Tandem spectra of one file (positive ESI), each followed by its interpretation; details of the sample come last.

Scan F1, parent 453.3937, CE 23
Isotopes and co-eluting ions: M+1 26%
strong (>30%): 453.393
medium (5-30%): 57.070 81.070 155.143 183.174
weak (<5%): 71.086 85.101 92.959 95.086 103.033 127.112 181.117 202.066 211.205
Ion formula C28H53O4+; adduct and structure open. Possibly formed in the source. Elutes at 14.8 min.
Assigned peaks: 57.070 C4H9+; 71.086 C5H11+; 81.070 C6H9+; 85.101 C6H13+; 95.086 C7H11+; 127.112 C8H15O+; 155.143 C10H19O+; 183.174 C12H23O+; 211.205 C14H27O+; 453.393 C28H53O4+ precursor

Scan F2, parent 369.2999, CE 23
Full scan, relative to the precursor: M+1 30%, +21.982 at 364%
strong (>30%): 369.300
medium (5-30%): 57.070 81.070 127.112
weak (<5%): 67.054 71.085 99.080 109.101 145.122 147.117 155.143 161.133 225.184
Ion formula C22H41O4+; adduct and structure open. Class: Fatty Acyls. Elutes at 14.5 min.
Assigned peaks: 57.070 C4H9+; 67.054 C5H7+; 71.085 C5H11+; 81.070 C6H9+; 99.080 C6H11O+; 109.101 C8H13+; 127.112 C8H15O+; 147.117 C11H15+; 155.143 C10H19O+; 161.133 C12H17+; 225.184 C14H25O2+; 369.300 C22H41O4+ precursor

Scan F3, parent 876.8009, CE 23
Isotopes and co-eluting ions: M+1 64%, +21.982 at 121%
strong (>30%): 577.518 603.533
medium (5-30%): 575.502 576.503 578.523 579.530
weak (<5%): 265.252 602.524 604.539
Level 3: TG 52:2 | C55H102O6 | [M+NH4]+. Elutes at 14.8 min.
Assigned peaks: 265.252 C18H33O+; 575.502 C37H67O4+; 577.518 C37H69O4+; 603.533 C39H71O4+

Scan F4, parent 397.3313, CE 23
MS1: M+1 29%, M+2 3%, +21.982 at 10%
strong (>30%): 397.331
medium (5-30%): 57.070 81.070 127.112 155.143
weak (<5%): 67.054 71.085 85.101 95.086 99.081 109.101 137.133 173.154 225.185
Ion formula C24H45O4+; adduct and structure open. Possibly formed in the source. Elutes at 14.7 min.
Assigned peaks: 57.070 C4H9+; 67.054 C5H7+; 71.085 C5H11+; 81.070 C6H9+; 85.101 C6H13+; 95.086 C7H11+; 99.081 C6H11O+; 109.101 C8H13+; 127.112 C8H15O+; 137.133 C10H17+; 155.143 C10H19O+; 173.154 C10H21O2+; 225.185 C14H25O2+; 397.331 C24H45O4+ precursor

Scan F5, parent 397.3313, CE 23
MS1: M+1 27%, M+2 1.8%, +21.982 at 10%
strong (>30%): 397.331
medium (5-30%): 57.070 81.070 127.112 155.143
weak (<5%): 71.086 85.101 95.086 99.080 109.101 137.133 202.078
Ion formula C24H45O4+; adduct and structure open. Class: Fatty Acyls. Possibly formed in the source. Elutes at 14.9 min.
Assigned peaks: 57.070 C4H9+; 71.086 C5H11+; 81.070 C6H9+; 85.101 C6H13+; 95.086 C7H11+; 99.080 C6H11O+; 109.101 C8H13+; 127.112 C8H15O+; 137.133 C10H17+; 155.143 C10H19O+; 397.331 C24H45O4+ precursor

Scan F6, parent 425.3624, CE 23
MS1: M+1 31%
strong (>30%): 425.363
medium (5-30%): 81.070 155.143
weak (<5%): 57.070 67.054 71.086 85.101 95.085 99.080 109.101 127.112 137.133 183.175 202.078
Ion formula C26H49O4+; adduct and structure open. Possibly formed in the source. Elutes at 14.9 min.
Assigned peaks: 57.070 C4H9+; 67.054 C5H7+; 71.086 C5H11+; 81.070 C6H9+; 85.101 C6H13+; 95.085 C7H11+; 99.080 C6H11O+; 109.101 C8H13+; 127.112 C8H15O+; 137.133 C10H17+; 155.143 C10H19O+; 183.175 C12H23O+; 425.363 C26H49O4+ precursor

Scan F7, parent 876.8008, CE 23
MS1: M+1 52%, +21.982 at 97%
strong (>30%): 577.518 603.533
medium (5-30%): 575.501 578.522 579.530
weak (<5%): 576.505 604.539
Lipid: TG 52:2 (C55H102O6, [M+NH4]+). Elutes at 14.3 min.
Assigned peaks: 577.518 C37H69O4+; 603.533 C39H71O4+

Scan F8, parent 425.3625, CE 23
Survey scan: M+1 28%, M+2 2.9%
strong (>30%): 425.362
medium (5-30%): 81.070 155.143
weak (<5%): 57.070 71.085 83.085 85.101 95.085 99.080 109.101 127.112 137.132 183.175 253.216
Ion formula C26H49O4+; adduct and structure open. Possibly formed in the source. Elutes at 14.5 min.
Assigned peaks: 57.070 C4H9+; 71.085 C5H11+; 81.070 C6H9+; 83.085 C6H11+; 85.101 C6H13+; 95.085 C7H11+; 99.080 C6H11O+; 109.101 C8H13+; 127.112 C8H15O+; 137.132 C10H17+; 155.143 C10H19O+; 183.175 C12H23O+; 253.216 C16H29O2+; 425.362 C26H49O4+ precursor

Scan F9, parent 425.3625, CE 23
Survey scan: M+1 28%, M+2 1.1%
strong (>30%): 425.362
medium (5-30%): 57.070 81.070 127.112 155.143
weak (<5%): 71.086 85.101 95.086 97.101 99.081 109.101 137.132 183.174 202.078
Ion formula C26H49O4+; adduct and structure open. Possibly formed in the source. Elutes at 14.4 min.
Assigned peaks: 57.070 C4H9+; 71.086 C5H11+; 81.070 C6H9+; 85.101 C6H13+; 95.086 C7H11+; 97.101 C7H13+; 99.081 C6H11O+; 109.101 C8H13+; 127.112 C8H15O+; 137.132 C10H17+; 155.143 C10H19O+; 183.174 C12H23O+; 425.362 C26H49O4+ precursor

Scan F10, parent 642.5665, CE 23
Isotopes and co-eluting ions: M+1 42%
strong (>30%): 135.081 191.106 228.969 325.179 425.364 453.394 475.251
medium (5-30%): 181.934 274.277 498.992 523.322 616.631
Best ion formula, uncertain: C38H76NO6+. Elutes at 14.3 min.
Assigned peaks: 135.081 C9H11O+; 191.106 C12H15O2+; 425.364 C26H49O4+; 453.394 C28H53O4+

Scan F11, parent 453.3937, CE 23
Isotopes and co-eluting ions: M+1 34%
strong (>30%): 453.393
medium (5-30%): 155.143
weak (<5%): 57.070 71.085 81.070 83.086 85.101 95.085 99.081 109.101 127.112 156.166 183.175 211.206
Ion formula C28H53O4+; adduct and structure open. Possibly formed in the source. Elutes at 14.6 min.
Assigned peaks: 57.070 C4H9+; 71.085 C5H11+; 81.070 C6H9+; 83.086 C6H11+; 85.101 C6H13+; 95.085 C7H11+; 99.081 C6H11O+; 109.101 C8H13+; 127.112 C8H15O+; 155.143 C10H19O+; 183.175 C12H23O+; 211.206 C14H27O+; 453.393 C28H53O4+ precursor

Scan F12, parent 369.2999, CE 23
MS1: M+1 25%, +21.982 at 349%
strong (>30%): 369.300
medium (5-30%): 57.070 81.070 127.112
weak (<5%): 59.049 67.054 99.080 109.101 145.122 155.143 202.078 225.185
Ion formula C22H41O4+; adduct and structure open. Class: Fatty Acyls. Possibly formed in the source. Elutes at 14.6 min.
Assigned peaks: 57.070 C4H9+; 67.054 C5H7+; 81.070 C6H9+; 99.080 C6H11O+; 109.101 C8H13+; 127.112 C8H15O+; 145.122 C8H17O2+; 155.143 C10H19O+; 225.185 C14H25O2+; 369.300 C22H41O4+ precursor

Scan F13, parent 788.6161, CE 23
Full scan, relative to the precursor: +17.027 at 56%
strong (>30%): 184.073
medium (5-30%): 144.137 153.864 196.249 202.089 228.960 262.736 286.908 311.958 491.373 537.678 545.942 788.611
Lipid: PC 36:1 (C44H86NO8P, [M+H]+). Elutes at 14.2 min.
Assigned peaks: 184.073 C5H15NO4P+; 788.611 C44H87NO8P+ precursor

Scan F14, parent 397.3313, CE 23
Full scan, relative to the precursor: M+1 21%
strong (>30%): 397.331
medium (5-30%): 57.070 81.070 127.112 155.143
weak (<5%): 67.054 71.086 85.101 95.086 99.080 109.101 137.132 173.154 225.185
Ion formula C24H45O4+; adduct and structure open. Class: Fatty Acyls. Possibly formed in the source. Elutes at 14.3 min.
Assigned peaks: 57.070 C4H9+; 67.054 C5H7+; 71.086 C5H11+; 81.070 C6H9+; 85.101 C6H13+; 95.086 C7H11+; 99.080 C6H11O+; 109.101 C8H13+; 127.112 C8H15O+; 137.132 C10H17+; 155.143 C10H19O+; 397.331 C24H45O4+ precursor

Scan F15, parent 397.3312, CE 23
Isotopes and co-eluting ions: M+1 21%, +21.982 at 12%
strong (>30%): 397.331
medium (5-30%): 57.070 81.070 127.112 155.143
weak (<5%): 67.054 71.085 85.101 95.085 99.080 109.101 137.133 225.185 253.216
Ion formula C24H45O4+; adduct and structure open. Class: Fatty Acyls. Possibly formed in the source. Elutes at 15.1 min.
Assigned peaks: 57.070 C4H9+; 67.054 C5H7+; 71.085 C5H11+; 81.070 C6H9+; 85.101 C6H13+; 95.085 C7H11+; 99.080 C6H11O+; 109.101 C8H13+; 127.112 C8H15O+; 137.133 C10H17+; 155.143 C10H19O+; 225.185 C14H25O2+; 253.216 C16H29O2+; 397.331 C24H45O4+ precursor

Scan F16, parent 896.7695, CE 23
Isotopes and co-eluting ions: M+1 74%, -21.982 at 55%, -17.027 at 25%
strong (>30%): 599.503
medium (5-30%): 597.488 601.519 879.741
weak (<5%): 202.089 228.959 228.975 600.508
Level 3: TG 54:6 | C57H98O6 | [M+NH4]+. Elutes at 14.5 min.
Assigned peaks: 597.488 C39H65O4+; 599.503 C39H67O4+; 601.519 C39H69O4+; 879.741 C57H99O6+ (loss of NH3)

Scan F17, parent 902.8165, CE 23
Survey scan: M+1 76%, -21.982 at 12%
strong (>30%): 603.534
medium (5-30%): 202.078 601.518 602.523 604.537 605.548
triacylglycerol; TG 54:3; C57H104O6; [M+NH4]+. Elutes at 14.4 min.
Assigned peaks: 601.518 C39H69O4+; 603.534 C39H71O4+

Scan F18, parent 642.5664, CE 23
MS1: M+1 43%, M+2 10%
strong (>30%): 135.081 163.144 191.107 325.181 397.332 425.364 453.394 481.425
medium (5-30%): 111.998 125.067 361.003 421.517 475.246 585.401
Best ion formula, uncertain: C38H76NO6+. Elutes at 14.5 min.
Assigned peaks: 135.081 C9H11O+; 191.107 C12H15O2+; 397.332 C24H45O4+; 425.364 C26H49O4+; 453.394 C28H53O4+; 481.425 C30H57O4+

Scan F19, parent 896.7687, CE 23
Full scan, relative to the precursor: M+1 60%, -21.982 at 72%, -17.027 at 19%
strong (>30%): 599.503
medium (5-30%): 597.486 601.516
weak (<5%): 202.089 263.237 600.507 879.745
[M+NH4]+ of TG 54:6, C57H98O6 (rule-based lipid annotation). Elutes at 15.0 min.
Assigned peaks: 263.237 C18H31O+; 599.503 C39H67O4+

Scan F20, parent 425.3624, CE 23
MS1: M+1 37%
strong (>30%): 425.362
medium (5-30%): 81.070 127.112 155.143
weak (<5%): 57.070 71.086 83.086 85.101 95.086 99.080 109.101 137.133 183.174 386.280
Ion formula C26H49O4+; adduct and structure open. Possibly formed in the source. Elutes at 15.1 min.
Assigned peaks: 57.070 C4H9+; 71.086 C5H11+; 81.070 C6H9+; 83.086 C6H11+; 85.101 C6H13+; 95.086 C7H11+; 99.080 C6H11O+; 109.101 C8H13+; 127.112 C8H15O+; 137.133 C10H17+; 155.143 C10H19O+; 183.174 C12H23O+; 425.362 C26H49O4+ precursor

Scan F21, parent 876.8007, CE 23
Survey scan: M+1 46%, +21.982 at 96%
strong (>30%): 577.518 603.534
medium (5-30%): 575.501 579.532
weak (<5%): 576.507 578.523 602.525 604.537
[M+NH4]+ of TG 52:2, C55H102O6 (rule-based lipid annotation). Elutes at 14.9 min.
Assigned peaks: 575.501 C37H67O4+; 577.518 C37H69O4+; 603.534 C39H71O4+

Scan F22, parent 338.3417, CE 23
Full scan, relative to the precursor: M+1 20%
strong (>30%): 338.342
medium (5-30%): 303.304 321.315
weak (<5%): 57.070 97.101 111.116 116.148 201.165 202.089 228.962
Ion formula C22H44NO+; adduct and structure open. Elutes at 14.3 min.
Assigned peaks: 57.070 C4H9+; 97.101 C7H13+; 111.116 C8H15+; 303.304 C22H39+ (loss of H2O + NH3); 321.315 C22H41O+ (loss of NH3); 338.342 C22H44NO+ precursor

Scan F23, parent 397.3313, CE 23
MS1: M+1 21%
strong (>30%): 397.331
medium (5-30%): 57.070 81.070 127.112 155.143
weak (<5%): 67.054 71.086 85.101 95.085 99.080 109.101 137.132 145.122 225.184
Ion formula C24H45O4+; adduct and structure open. Class: Fatty Acyls. Possibly formed in the source. Elutes at 14.5 min.
Assigned peaks: 57.070 C4H9+; 67.054 C5H7+; 71.086 C5H11+; 81.070 C6H9+; 85.101 C6H13+; 95.085 C7H11+; 99.080 C6H11O+; 109.101 C8H13+; 127.112 C8H15O+; 137.132 C10H17+; 145.122 C8H17O2+; 155.143 C10H19O+; 225.184 C14H25O2+; 397.331 C24H45O4+ precursor

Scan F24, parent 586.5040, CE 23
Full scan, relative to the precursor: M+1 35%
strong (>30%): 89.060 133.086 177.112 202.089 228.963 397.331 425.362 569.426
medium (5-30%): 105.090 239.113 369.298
Best ion formula, uncertain: C34H68NO6+. Elutes at 14.5 min.
Assigned peaks: 105.090 C5H13O2+; 397.331 C24H45O4+; 425.362 C26H49O4+

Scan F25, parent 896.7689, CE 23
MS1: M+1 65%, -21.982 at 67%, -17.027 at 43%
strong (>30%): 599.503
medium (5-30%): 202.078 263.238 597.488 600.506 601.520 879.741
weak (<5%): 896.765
triacylglycerol; TG 54:6; C57H98O6; [M+NH4]+. Elutes at 14.6 min.
Assigned peaks: 202.078 C16H10+•; 263.238 C18H31O+; 597.488 C39H65O4+; 599.503 C39H67O4+; 601.520 C39H69O4+; 879.741 C57H99O6+ (loss of NH3); 896.765 C57H102NO6+ precursor

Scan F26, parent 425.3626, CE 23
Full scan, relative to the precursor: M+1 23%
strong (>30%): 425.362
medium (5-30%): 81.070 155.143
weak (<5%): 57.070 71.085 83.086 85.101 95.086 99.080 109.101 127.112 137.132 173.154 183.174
Ion formula C26H49O4+; adduct and structure open. Possibly formed in the source. Elutes at 14.2 min.
Assigned peaks: 57.070 C4H9+; 71.085 C5H11+; 81.070 C6H9+; 83.086 C6H11+; 85.101 C6H13+; 95.086 C7H11+; 99.080 C6H11O+; 109.101 C8H13+; 127.112 C8H15O+; 137.132 C10H17+; 155.143 C10H19O+; 173.154 C10H21O2+; 183.174 C12H23O+; 425.362 C26H49O4+ precursor

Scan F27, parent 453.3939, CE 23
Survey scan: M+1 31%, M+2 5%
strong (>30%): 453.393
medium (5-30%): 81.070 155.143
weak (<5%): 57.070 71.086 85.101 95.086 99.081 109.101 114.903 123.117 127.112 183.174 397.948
Ion formula C28H53O4+; adduct and structure open. Possibly formed in the source. Elutes at 14.2 min.
Assigned peaks: 57.070 C4H9+; 71.086 C5H11+; 81.070 C6H9+; 85.101 C6H13+; 95.086 C7H11+; 99.081 C6H11O+; 109.101 C8H13+; 123.117 C9H15+; 127.112 C8H15O+; 155.143 C10H19O+; 183.174 C12H23O+; 453.393 C28H53O4+ precursor

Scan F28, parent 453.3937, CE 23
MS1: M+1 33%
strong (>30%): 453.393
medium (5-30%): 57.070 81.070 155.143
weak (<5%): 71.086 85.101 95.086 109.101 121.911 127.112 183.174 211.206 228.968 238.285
Ion formula C28H53O4+; adduct and structure open. Possibly formed in the source. Elutes at 14.4 min.
Assigned peaks: 57.070 C4H9+; 71.086 C5H11+; 81.070 C6H9+; 85.101 C6H13+; 95.086 C7H11+; 109.101 C8H13+; 127.112 C8H15O+; 155.143 C10H19O+; 183.174 C12H23O+; 211.206 C14H27O+; 453.393 C28H53O4+ precursor

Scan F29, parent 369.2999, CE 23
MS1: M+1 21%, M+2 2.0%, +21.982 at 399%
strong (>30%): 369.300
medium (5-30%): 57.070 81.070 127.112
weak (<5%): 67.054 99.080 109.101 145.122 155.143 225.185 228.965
Ion formula C22H41O4+; adduct and structure open. Class: Fatty Acyls. Elutes at 14.3 min.
Assigned peaks: 57.070 C4H9+; 67.054 C5H7+; 81.070 C6H9+; 99.080 C6H11O+; 109.101 C8H13+; 127.112 C8H15O+; 155.143 C10H19O+; 225.185 C14H25O2+; 369.300 C22H41O4+ precursor

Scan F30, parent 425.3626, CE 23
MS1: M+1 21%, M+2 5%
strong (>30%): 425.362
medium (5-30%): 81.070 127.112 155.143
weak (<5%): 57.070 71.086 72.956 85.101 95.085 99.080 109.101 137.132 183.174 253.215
Ion formula C26H49O4+; adduct and structure open. Possibly formed in the source. Elutes at 14.7 min.
Assigned peaks: 57.070 C4H9+; 71.086 C5H11+; 81.070 C6H9+; 85.101 C6H13+; 95.085 C7H11+; 99.080 C6H11O+; 109.101 C8H13+; 127.112 C8H15O+; 137.132 C10H17+; 155.143 C10H19O+; 183.174 C12H23O+; 425.362 C26H49O4+ precursor

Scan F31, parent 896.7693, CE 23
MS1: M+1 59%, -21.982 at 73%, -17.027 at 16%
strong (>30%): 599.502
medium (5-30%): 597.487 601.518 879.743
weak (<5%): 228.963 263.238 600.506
[M+NH4]+ of TG 54:6, C57H98O6 (rule-based lipid annotation). Elutes at 14.3 min.
Assigned peaks: 263.238 C18H31O+; 597.487 C39H65O4+; 599.502 C39H67O4+; 601.518 C39H69O4+; 879.743 C57H99O6+ (loss of NH3)

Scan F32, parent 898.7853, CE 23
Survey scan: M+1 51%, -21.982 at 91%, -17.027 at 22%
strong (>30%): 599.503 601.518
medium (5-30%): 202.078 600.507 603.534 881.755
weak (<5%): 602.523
triacylglycerol; TG 54:5; C57H100O6; [M+NH4]+. Elutes at 15.2 min.
Assigned peaks: 202.078 C16H10+•; 599.503 C39H67O4+; 601.518 C39H69O4+; 603.534 C39H71O4+

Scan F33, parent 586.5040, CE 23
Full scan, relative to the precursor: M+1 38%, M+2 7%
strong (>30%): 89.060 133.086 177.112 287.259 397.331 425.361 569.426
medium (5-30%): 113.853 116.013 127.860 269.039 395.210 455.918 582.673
Ion formula C34H68NO6+; adduct and structure open. Class: Glycerolipids. Elutes at 14.3 min.
Assigned peaks: 397.331 C24H45O4+; 425.361 C26H49O4+

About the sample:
Sample origin: Homo sapiens
MS platform: Thermo Orbitrap Exploris 240
Time: 48 hours post infection
Strain: HFF-hTERT fibroblasts
Material: cultured fibroblast cells
Treatment: mock infection
Sample: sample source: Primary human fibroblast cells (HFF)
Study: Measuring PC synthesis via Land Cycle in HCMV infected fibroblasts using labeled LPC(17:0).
